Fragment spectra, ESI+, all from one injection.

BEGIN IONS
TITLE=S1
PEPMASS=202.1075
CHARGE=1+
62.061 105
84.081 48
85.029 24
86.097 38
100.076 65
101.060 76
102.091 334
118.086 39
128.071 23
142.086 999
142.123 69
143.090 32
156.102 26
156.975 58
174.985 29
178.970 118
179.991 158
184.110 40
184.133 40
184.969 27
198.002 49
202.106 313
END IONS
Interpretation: Ion C9H16NO4+, likely [M+H]+ of C9H15NO4; structure open. RT = 0.3 min.
Fragment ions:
202.106 C9H16NO4+ precursor
142.086 C7H12NO2+
102.091 C5H12NO+
101.060 C5H9O2+
100.076 C5H10NO+
84.081 C5H10N+

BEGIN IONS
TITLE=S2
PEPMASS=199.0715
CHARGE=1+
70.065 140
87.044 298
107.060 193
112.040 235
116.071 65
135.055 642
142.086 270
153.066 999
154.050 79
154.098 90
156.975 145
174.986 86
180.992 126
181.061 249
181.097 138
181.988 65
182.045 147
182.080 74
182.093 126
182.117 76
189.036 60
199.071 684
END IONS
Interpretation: Ion C8H11N2O4+, likely [M+H]+ of C8H10N2O4; structure open. RT = 0.4 min.
Fragment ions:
199.071 C8H11N2O4+ precursor
182.045 C8H8NO4+
181.061 C8H9N2O3+
154.050 C7H8NO3+
153.066 C7H9N2O2+
135.055 C7H7N2O+
116.071 C5H10NO2+
112.040 C5H6NO2+
107.060 C6H7N2+
87.044 C4H7O2+
70.065 C4H8N+

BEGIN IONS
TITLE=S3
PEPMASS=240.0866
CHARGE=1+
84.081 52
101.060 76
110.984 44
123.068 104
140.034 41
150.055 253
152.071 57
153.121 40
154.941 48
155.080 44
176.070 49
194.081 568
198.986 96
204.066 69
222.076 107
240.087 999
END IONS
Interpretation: Ion C11H14NO5+, likely [M+H]+ of C11H13NO5; structure open. RT = 0.4 min.
Fragment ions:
240.087 C11H14NO5+ precursor
222.076 C11H12NO4+
204.066 C11H10NO3+
194.081 C10H12NO3+
176.070 C10H10NO2+
152.071 C8H10NO2+
150.055 C8H8NO2+
140.034 C6H6NO3+
123.068 C7H9NO+•
101.060 C5H9O2+
84.081 C5H10N+

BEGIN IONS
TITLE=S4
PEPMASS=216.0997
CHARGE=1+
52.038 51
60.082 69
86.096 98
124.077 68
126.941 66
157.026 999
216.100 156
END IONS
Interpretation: Ion C11H15NNaO2+, likely [M+Na]+ of C11H15NO2; structure open. RT = 0.6 min.
Fragment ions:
216.100 C11H15NNaO2+ precursor
157.026 C8H6NaO2+
124.077 C7H10NO+
86.096 C5H12N+
60.082 C3H10N+

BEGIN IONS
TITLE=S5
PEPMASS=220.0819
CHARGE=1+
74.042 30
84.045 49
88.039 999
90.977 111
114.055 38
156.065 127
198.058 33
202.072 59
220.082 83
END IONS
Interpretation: Ion C8H14NO6+, likely [M+H]+ of C8H13NO6; structure open. Class: Carboxylic acids and derivatives. RT = 2.3 min.
Fragment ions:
220.082 C8H14NO6+ precursor
202.072 C8H12NO5+
156.065 C7H10NO3+
88.039 C3H6NO2+
84.045 C4H6NO+
Candidates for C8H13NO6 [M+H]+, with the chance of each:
CNC(C(=O)O)C(CCC(=O)O)C(=O)O (in silico) 11%
not listed 89%

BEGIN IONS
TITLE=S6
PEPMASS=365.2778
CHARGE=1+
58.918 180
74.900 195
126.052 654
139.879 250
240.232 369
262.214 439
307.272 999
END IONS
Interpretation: Lauramidopropyl betaine, CCCCCCCCCCCC(=O)NCCC[N+](C)(C)CC(=O)[O-] or a close isomer (C19H38N2O3, [M+Na]+). Class: Carboxylic acids and derivatives. RT = 4.9 min.
Fragment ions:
307.272 C17H36N2NaO+
262.214 C15H29NNaO+
240.232 C15H30NO+
126.052 C4H9NNaO2+
Candidates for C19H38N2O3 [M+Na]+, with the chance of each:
Lauramidopropyl betaine, CCCCCCCCCCCC(=O)NCCC[N+](C)(C)CC(=O)[O-] 92%
not listed 8%

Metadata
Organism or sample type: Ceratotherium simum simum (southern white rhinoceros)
MS platform: Q Exactive
Study design: Fecal extracts from rhinoceroses were profiled by untargeted LC-MS/MS. Samples come from two sites (a US zoo and a population) and span several collection dates, with blanks, QC and standards included.
Run details: method: C18 reverse phase, positive ESI, Q Exactive; health: healthy; setting: zoo; sex: female; extract: methanol-water (1:1); material: feces; latitude and longitude as deposited: 32.88 N, 117.23 W
Dataset: SD Zoo - Rhino fecal samples 2019
Accession: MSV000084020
